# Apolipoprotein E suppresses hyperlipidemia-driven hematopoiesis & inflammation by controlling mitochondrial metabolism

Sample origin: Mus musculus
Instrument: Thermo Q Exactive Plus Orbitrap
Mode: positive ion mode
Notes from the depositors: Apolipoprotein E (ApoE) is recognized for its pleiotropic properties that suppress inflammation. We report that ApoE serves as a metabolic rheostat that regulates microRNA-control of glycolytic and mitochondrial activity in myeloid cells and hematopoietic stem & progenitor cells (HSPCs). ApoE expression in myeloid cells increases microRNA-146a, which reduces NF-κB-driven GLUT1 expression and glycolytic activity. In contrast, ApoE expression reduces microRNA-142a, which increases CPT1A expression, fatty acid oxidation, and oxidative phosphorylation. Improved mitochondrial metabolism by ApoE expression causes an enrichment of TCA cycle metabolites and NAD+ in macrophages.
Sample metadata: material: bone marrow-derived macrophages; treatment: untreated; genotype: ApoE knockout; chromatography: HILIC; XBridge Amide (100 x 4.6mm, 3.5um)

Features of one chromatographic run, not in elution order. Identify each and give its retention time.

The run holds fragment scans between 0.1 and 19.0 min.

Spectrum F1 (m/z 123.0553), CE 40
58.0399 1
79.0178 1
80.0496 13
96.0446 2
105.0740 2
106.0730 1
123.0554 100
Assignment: Best structure, with high confidence: Nicotinamide, NC(=O)c1cccnc1 (C6H6N2O, [M+H]+). RT = 165 s.
Candidates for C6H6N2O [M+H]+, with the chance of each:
- Nicotinamide, NC(=O)c1cccnc1 (0.91)
- something else (0.09)

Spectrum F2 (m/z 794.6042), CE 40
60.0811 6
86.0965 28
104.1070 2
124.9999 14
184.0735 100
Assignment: Level 3: PC O-38:5 | C46H84NO7P | [M+H]+. RT = 217 s

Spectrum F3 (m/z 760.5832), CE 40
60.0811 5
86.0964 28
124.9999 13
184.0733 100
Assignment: [M+H]+ of PC 34:1, C42H82NO8P (rule-based lipid annotation). RT = 222 s

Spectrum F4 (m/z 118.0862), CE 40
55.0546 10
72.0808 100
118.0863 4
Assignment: The ion is C5H12NO2+. RT = 53 s

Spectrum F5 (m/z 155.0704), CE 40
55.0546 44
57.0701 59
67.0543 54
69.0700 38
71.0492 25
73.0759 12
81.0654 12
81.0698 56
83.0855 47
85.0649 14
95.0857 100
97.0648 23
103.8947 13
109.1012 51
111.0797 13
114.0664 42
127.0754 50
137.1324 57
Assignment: The ion is C8H11O3+. RT = 185 s.
Candidates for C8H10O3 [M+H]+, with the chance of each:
- hexahydrophthalic anhydride, O=C1OC(=O)C2CCCCC12 (0.07)
- Hydroxytyrosol, OCCc1ccc(O)c(O)c1 (0.06)
- something else (0.87)

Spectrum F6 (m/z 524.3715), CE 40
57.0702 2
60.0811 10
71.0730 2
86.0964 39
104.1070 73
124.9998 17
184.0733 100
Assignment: LPC 18:0, C26H54NO7P, [M+H]+; lysophosphatidylcholine by its class-specific fragments. RT = 234 s

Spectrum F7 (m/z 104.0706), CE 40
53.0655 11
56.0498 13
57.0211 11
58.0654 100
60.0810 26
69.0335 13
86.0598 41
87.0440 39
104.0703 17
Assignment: Likely formula C4H9NO2 ([M+H]+, ion C4H10NO2+). RT = 154 s

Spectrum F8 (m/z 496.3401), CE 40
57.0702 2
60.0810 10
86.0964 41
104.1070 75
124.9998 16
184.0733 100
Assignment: Level 3: LPC 16:0 | C24H50NO7P | [M+H]+. RT = 232 s

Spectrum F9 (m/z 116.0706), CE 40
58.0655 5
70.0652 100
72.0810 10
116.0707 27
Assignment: The ion is C5H10NO2+. RT = 55 s.
Candidates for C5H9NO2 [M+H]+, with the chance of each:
- Proline, O=C(O)C1CCCN1 (0.36)
- Allylglycine, C=CCC(N)C(=O)O (0.04)
- something else (0.60)

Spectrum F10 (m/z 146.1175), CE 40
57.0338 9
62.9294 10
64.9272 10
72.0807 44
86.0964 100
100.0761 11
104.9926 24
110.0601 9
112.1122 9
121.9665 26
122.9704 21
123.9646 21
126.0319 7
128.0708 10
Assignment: The ion is C7H16NO2+. RT = 209 s

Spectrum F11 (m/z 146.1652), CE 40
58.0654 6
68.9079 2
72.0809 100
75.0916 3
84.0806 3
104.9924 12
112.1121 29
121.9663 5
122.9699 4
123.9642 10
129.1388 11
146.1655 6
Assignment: Neutral formula C7H19N3 ([M+H]+); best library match spermidine, SMILES C(CN)CCNCCCN. RT = 144 s

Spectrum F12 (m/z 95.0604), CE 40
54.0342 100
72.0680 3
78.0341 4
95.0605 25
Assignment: The ion is C5H7N2+. Possibly formed in the source. RT = 15 s

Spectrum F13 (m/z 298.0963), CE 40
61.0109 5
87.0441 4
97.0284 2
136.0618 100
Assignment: 5'-methylthioadenosine, C11H15N5O3S, [M+H]+, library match (level 2). SMILES CSCC1OC(n2cnc3c(N)ncnc32)C(O)C1O. RT = 261 s

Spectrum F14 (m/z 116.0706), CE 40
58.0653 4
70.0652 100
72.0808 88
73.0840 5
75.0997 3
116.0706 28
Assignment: Best structure, with high confidence: Proline, O=C(O)C1CCCN1 (C5H9NO2, [M+H]+). RT = 6 s.
Candidates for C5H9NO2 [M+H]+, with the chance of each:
- Proline, O=C(O)C1CCCN1 (0.94)
- something else (0.06)
